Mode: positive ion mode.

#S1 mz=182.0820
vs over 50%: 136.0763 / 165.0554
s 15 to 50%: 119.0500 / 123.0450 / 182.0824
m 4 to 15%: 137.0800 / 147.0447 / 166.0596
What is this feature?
Tyrosine, C9H11NO3, [M+H]+, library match (level 2). SMILES NC(Cc1ccc(O)cc1)C(=O)O No standard was run, so an isomer is possible. RT = 0.5 min.
Assigned peaks: m/z 182.0824 precursor | m/z 165.0554 C9H9O3+ (loss of NH3) | m/z 147.0447 C9H7O2+ (loss of H2O + NH3) | m/z 136.0763 C8H10NO+ (loss of CH2O2) | m/z 123.0450 C7H7O2+ (loss of C2H5NO) | m/z 119.0500 C8H7O+ (loss of CH5NO2)

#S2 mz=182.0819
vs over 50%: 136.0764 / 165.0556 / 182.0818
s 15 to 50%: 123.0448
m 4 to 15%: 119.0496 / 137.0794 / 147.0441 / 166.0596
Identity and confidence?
[M+H]+ of Tyrosine (C9H11NO3); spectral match. NC(Cc1ccc(O)cc1)C(=O)O. RT = 0.6 min.
Assigned peaks: m/z 182.0818 precursor | m/z 165.0556 C9H9O3+ (loss of NH3) | m/z 147.0441 C9H7O2+ (loss of H2O + NH3) | m/z 136.0764 C8H10NO+ (loss of CH2O2) | m/z 123.0448 C7H7O2+ (loss of C2H5NO) | m/z 119.0496 C8H7O+ (loss of CH5NO2)

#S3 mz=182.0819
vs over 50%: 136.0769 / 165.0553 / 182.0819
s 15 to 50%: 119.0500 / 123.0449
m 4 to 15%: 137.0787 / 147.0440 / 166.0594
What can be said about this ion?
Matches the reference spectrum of Tyrosine. Formula C9H11NO3, ion [M+H]+, structure NC(Cc1ccc(O)cc1)C(=O)O. No standard was run, so an isomer is possible. RT = 0.6 min.
Assigned peaks: m/z 182.0819 precursor | m/z 165.0553 C9H9O3+ (loss of NH3) | m/z 147.0440 C9H7O2+ (loss of H2O + NH3) | m/z 136.0769 C8H10NO+ (loss of CH2O2) | m/z 123.0449 C7H7O2+ (loss of C2H5NO) | m/z 119.0500 C8H7O+ (loss of CH5NO2)

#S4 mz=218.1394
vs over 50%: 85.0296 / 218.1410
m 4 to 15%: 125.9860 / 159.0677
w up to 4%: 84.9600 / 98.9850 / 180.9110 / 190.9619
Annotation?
The ion is C10H20NO4+. (p = 0.98). RT = 0.7 min.
Assigned peaks: m/z 218.1410 precursor | m/z 85.0296 C4H5O2+

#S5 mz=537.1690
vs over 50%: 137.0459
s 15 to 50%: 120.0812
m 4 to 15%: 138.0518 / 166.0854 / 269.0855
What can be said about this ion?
The ion is C20H25N8O10+. (p = 0.99). RT = 1.1 min.
Ranked candidates for C10H12N4O5 [2M+H]+: Inosine, O=c1nc[nH]c2c1ncn2C1OC(CO)C(O)C1O 0.30 | Allopurinol riboside, OCC1OC(n2ncc3c(O)ncnc32)C(O)C1O 0.05 | something else 0.65
Assigned peaks: m/z 120.0812 C8H10N+

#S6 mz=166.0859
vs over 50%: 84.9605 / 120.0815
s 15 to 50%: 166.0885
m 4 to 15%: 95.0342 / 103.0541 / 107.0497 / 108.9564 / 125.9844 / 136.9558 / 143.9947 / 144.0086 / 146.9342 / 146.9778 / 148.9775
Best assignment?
The ion is C9H12NO2+. (p = 0.99). RT = 1.5 min.
Ranked candidates: Cinnamic acid, O=C(O)C=Cc1ccccc1 as [M+NH4]+ 0.23 | Phenylalanine, NC(Cc1ccccc1)C(=O)O as [M+H]+ 0.07 | something else 0.70
Assigned peaks: m/z 166.0885 precursor | m/z 120.0815 C8H10N+ (loss of CH2O2) | m/z 107.0497 C7H7O+ (loss of C2H5NO) | m/z 103.0541 C8H7+ (loss of CH5NO2)

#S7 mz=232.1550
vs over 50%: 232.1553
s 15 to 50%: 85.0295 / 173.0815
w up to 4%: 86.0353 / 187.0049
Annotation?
The ion is C11H22NO4+. (p = 1.00). RT = 2.1 min.
Assigned peaks: m/z 232.1553 precursor | m/z 173.0815 C8H13O4+ (loss of C3H9N) | m/z 85.0295 C4H5O2+

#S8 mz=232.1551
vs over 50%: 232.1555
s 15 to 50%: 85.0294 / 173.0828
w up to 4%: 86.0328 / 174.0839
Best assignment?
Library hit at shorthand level: CAR 4:0 | C11H21NO4 | [M+H]+. The spectrum gives chain length, not branching or attachment site. RT = 2.5 min.
Assigned peaks: m/z 232.1555 precursor | m/z 173.0828 C8H13O4+ (loss of C3H9N) | m/z 85.0294 C4H5O2+

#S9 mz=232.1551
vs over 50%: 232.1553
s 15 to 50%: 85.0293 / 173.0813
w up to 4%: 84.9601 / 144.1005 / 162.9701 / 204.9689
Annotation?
The ion is C11H22NO4+. (p = 0.95). RT = 2.6 min.
Assigned peaks: m/z 232.1553 precursor | m/z 173.0813 C8H13O4+ (loss of C3H9N) | m/z 85.0293 C4H5O2+

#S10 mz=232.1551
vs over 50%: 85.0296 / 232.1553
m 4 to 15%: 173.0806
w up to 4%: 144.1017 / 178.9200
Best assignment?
Lipid: CAR 4:0 (C11H21NO4, [M+H]+). The spectrum gives chain length, not branching or attachment site. RT = 2.6 min.
Assigned peaks: m/z 232.1553 precursor | m/z 85.0296 C4H5O2+

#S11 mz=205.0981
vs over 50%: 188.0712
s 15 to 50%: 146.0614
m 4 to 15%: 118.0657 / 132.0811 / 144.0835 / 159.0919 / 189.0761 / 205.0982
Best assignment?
[M+H]+ of Tryptophan (C11H12N2O2); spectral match. NC(Cc1c[nH]c2ccccc12)C(=O)O Could also be O=C(O)CNCc1c[nH]c2ccccc12. RT = 2.8 min.
Assigned peaks: m/z 205.0982 precursor | m/z 188.0712 C11H10NO2+ (loss of NH3) | m/z 159.0919 C10H11N2+ (loss of CH2O2) | m/z 146.0614 C9H8NO+ (loss of C2H5NO) | m/z 132.0811 C9H10N+ (loss of C2H3NO2) | m/z 118.0657 C8H8N+ (loss of C3H5NO2)

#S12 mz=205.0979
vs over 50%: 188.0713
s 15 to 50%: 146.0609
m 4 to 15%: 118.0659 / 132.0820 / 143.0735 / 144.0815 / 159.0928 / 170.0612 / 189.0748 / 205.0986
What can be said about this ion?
Level 2: Tryptophan | C11H12N2O2 | [M+H]+ | NC(Cc1c[nH]c2ccccc12)C(=O)O Alternative with the same formula: O=C(O)CNCc1c[nH]c2ccccc12. RT = 2.8 min.
Assigned peaks: m/z 205.0986 precursor | m/z 188.0713 C11H10NO2+ (loss of NH3) | m/z 170.0612 C11H8NO+ (loss of H2O + NH3) | m/z 159.0928 C10H11N2+ (loss of CH2O2) | m/z 146.0609 C9H8NO+ (loss of C2H5NO) | m/z 144.0815 C10H10N+ (loss of CH3NO2) | m/z 132.0820 C9H10N+ (loss of C2H3NO2) | m/z 118.0659 C8H8N+ (loss of C3H5NO2)

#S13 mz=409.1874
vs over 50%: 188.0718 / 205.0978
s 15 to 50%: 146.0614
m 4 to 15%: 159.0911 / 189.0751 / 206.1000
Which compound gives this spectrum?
The ion is C22H25N4O4+. (p = 0.99). RT = 2.9 min.
Assigned peaks: m/z 205.0978 C11H13N2O2+ | m/z 188.0718 C11H10NO2+ | m/z 146.0614 C9H8NO+

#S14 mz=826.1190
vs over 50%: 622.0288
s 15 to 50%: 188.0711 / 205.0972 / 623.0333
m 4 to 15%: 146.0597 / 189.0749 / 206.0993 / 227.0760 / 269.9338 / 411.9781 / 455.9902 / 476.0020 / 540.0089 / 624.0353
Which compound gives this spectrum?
Not annotated. RT = 2.9 min

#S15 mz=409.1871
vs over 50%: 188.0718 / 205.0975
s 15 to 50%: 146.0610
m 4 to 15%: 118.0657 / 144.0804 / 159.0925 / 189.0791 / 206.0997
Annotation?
The ion is C22H25N4O4+. (p = 0.99). RT = 2.9 min.
Assigned peaks: m/z 205.0975 C11H13N2O2+ | m/z 189.0791 C9H9N4O+ | m/z 188.0718 C11H10NO2+ | m/z 159.0925 C10H11N2+ | m/z 146.0610 C9H8NO+ | m/z 118.0657 C8H8N+

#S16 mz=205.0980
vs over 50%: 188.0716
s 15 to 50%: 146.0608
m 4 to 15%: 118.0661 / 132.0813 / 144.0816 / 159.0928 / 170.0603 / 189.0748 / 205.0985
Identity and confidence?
Tryptophan, C11H12N2O2, [M+H]+, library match (level 2). SMILES NC(Cc1c[nH]c2ccccc12)C(=O)O Could also be O=C(O)CNCc1c[nH]c2ccccc12. May be an in-source fragment of S14. RT = 3.0 min.
Assigned peaks: m/z 205.0985 precursor | m/z 188.0716 C11H10NO2+ (loss of NH3) | m/z 170.0603 C11H8NO+ (loss of H2O + NH3) | m/z 159.0928 C10H11N2+ (loss of CH2O2) | m/z 146.0608 C9H8NO+ (loss of C2H5NO) | m/z 144.0816 C10H10N+ (loss of CH3NO2) | m/z 132.0813 C9H10N+ (loss of C2H3NO2) | m/z 118.0661 C8H8N+ (loss of C3H5NO2)

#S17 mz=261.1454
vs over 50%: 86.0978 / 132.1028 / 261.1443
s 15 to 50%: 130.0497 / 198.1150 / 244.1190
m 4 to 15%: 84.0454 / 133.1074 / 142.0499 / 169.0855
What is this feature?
Neutral formula C11H20N2O5 ([M+H]+); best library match gamma-Glutamylleucine, SMILES CC(C)CC(NC(=O)CCC(N)C(=O)O)C(=O)O. Isomers are not excluded. RT = 3.2 min.
Assigned peaks: m/z 261.1443 precursor | m/z 244.1190 C11H18NO5+ (loss of NH3) | m/z 142.0499 C6H8NO3+ | m/z 132.1028 C6H14NO2+ | m/z 130.0497 C5H8NO3+ | m/z 86.0978 C5H12N+ | m/z 84.0454 C4H6NO+

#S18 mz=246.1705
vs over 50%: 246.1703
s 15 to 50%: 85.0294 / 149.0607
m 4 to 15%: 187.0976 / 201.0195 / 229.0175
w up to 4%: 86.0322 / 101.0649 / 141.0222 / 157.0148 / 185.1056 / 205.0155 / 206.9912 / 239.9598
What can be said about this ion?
The ion is C12H24NO4+. (p = 0.98). RT = 3.4 min.
Assigned peaks: m/z 246.1703 precursor | m/z 187.0976 C9H15O4+ (loss of C3H9N) | m/z 85.0294 C4H5O2+

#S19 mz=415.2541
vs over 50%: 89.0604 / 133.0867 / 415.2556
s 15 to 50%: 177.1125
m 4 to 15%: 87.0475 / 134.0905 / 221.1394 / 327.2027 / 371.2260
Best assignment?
Formula C18H38O10, ion [M+H]+. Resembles Nonaethylene glycol (OCCOCCOCCOCCOCCOCCOCCOCCOCCO) but not peak for peak; possibly an isomer. RT = 3.9 min.
Assigned peaks: m/z 415.2556 precursor | m/z 327.2027 C14H31O8+ (loss of C4H8O2) | m/z 221.1394 C10H21O5+ | m/z 177.1125 C8H17O4+ | m/z 133.0867 C6H13O3+ | m/z 89.0604 C4H9O2+

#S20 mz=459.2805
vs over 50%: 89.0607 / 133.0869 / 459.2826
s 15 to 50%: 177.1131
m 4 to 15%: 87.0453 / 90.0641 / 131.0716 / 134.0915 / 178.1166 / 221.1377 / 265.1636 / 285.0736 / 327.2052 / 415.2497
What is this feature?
[M+H]+, C20H42O11, OCCOCCOCCOCCOCCOCCOCCOCCOCCOCCO, decaethylene glycol [level 2]. RT = 4.1 min.
Assigned peaks: m/z 459.2826 precursor | m/z 177.1131 C8H17O4+ (*CCOCCOCCOCCO) | m/z 133.0869 C6H13O3+ (*CCOCCOCCO) | m/z 131.0716 C6H11O3+ | m/z 89.0607 C4H9O2+ (*CCOCCO) | m/z 87.0453 C4H7O2+

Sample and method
Organism: Mus musculus
Acquired on: maXis 4G
Extract: methanol
Dose: undiluted
Material: peripheral blood plasma
Setting: specific-pathogen-free
Data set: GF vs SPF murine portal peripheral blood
